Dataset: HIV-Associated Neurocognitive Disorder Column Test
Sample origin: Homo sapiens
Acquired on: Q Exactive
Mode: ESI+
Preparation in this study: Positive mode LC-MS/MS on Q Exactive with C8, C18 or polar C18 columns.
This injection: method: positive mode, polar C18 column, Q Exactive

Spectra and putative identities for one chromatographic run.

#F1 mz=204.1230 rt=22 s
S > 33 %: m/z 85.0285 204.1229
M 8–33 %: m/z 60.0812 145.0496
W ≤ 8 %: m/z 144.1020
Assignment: Ion formula C9H18NO4+; adduct and structure open. Likely class: Carboxylic acids and derivatives.

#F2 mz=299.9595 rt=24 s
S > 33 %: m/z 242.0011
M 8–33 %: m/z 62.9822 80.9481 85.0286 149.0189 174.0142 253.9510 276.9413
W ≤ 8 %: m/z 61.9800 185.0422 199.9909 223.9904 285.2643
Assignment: Unknown.

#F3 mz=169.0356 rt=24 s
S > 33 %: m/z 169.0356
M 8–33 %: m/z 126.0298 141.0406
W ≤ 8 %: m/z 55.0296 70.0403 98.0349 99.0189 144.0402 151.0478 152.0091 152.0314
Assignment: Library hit: Uric acid; C5H4N4O3; [M+H]+; O=c1[nH]c(=O)c2[nH]c(=O)[nH]c2[nH]1.

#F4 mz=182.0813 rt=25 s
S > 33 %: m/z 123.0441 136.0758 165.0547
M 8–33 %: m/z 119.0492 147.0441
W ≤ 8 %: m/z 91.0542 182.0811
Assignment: Neutral formula C9H11NO3 ([M+H]+); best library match Tyrosine, SMILES NC(Cc1ccc(O)cc1)C(=O)O.

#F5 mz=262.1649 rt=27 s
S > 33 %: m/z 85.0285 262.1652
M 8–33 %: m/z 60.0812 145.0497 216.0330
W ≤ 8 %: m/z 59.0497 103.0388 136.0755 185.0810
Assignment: Lipid: CAR 5:0;O (C12H23NO5, [M+H]+). Only the carbons, unsaturation and extra oxygens of the chain are known.

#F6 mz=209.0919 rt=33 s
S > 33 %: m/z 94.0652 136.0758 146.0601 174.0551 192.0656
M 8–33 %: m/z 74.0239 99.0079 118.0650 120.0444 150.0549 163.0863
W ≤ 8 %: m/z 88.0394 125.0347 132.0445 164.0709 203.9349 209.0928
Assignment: [M+H]+ of Kynurenine (C10H12N2O3); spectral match. Nc1ccccc1C(=O)CC(N)C(=O)O A positional isomer or stereoisomer could give the same spectrum. (Organooxygen compounds)

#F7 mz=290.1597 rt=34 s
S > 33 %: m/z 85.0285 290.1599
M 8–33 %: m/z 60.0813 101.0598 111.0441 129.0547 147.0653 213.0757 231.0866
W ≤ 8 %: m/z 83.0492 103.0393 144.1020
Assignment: Fragments: 231.0866 C10H15O6+, 213.0757 C10H13O5+, 129.0547 C6H9O3+, 111.0441 C6H7O2+, 85.0285 C4H5O2+, 60.0813 C3H10N+. [M+H]+ of CAR 6:1;O2, C13H23NO6; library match, given at the level the spectrum supports. Compound class: acylcarnitine.

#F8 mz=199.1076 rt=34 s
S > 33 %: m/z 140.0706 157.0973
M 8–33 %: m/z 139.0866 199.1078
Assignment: Assigned ions: 157.0973 C7H13N2O2+, 140.0706 C7H10NO2+, 139.0866 C7H11N2O+. Ion C9H15N2O3+, likely [M+H]+ of C9H14N2O3; structure open.

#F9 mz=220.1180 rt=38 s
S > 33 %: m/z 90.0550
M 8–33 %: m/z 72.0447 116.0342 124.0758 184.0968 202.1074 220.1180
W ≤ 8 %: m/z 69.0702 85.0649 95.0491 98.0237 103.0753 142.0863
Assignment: Putatively pantothenic acid (C9H17NO5, [M+H]+): CC(C)(CO)C(O)C(=O)NCCC(=O)O Isomers are not excluded.

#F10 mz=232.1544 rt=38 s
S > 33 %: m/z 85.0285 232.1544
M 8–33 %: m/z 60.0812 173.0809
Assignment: Neutral losses: C3H9N (trimethylamine) to 173.0809. Characteristic ions: 85.0285 acylcarnitine marker, 60.0812 protonated trimethylamine. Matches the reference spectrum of CAR 4:0: C11H22NO4, ion [M]+. (acylcarnitine)

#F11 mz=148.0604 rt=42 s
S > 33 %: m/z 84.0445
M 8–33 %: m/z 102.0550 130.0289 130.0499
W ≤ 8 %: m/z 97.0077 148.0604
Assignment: Fragment formulas: 130.0499 C5H8NO3+, 102.0550 C4H8NO2+, 84.0445 C4H6NO+. C5H9NO4, seen as [M+H]+. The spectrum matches glutamic acid, C(CC(=O)O)C(N)C(=O)O (MSI level 2). Class: Organic acids and derivatives / Carboxylic acids and derivatives.

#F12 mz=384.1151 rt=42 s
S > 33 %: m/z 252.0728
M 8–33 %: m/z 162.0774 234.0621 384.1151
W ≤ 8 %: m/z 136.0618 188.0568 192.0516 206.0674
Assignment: Losses: C5H8O4 (an anhydropentose) to 252.0728. Neutral formula C14H17N5O8 ([M+H]+); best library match S-N6-succinyladenosine, SMILES O=C(O)CC(Nc1ncnc2c1ncn2C1OC(CO)C(O)C1O)C(=O)O. Compound class: Nucleosides, nucleotides, and analogues > Purine nucleosides.

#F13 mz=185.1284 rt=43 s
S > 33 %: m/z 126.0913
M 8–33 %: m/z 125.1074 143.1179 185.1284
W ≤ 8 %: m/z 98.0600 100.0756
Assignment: Assigned ions: 126.0913 C7H12NO+, 125.1074 C7H13N2+. Ion formula C9H17N2O2+; adduct and structure open.

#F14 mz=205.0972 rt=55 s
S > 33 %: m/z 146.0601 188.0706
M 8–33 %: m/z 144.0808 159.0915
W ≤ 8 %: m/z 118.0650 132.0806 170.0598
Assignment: Level 2: Tryptophan | C11H12N2O2 | [M+H]+ | NC(Cc1c[nH]c2ccccc12)C(=O)O Alternative with the same formula: O=C(O)CNCc1c[nH]c2ccccc12.

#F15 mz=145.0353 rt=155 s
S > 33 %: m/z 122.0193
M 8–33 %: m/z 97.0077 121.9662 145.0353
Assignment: Not annotated.

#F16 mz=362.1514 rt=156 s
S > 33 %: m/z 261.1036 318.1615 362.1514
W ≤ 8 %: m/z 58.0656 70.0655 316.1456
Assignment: Neutral formula C18H20FN3O4 ([M+H]+); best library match Levofloxacin, SMILES C1CN(C)CCN1c1c(F)cc2c(=O)c(C(=O)O)cn3c2c1OCC3C.

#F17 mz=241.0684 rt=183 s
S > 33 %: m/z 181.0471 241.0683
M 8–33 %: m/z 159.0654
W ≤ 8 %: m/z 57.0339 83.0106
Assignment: Fragments: 181.0471 C7H10NaO4+, 159.0654 C7H11O4+. triacetin, CC(=O)OCC(COC(C)=O)OC(C)=O; C9H14O6, [M+Na]+. No standard was run. Likely class: Glycerolipids.
Ranked candidates for C9H14O6 [M+Na]+: triacetin, CC(=O)OCC(COC(C)=O)OC(C)=O (0.91) | something else (0.09)

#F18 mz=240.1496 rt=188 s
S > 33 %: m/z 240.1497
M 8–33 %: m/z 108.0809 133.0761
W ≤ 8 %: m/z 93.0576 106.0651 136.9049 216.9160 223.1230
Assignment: Ditolylguanidine, Cc1ccccc1N=C(N)Nc1ccccc1C; C15H17N3, [M+H]+. No standard was run.
Ranked candidates for C15H17N3 [M+H]+: Ditolylguanidine, Cc1ccccc1N=C(N)Nc1ccccc1C (0.95) | something else (0.05)
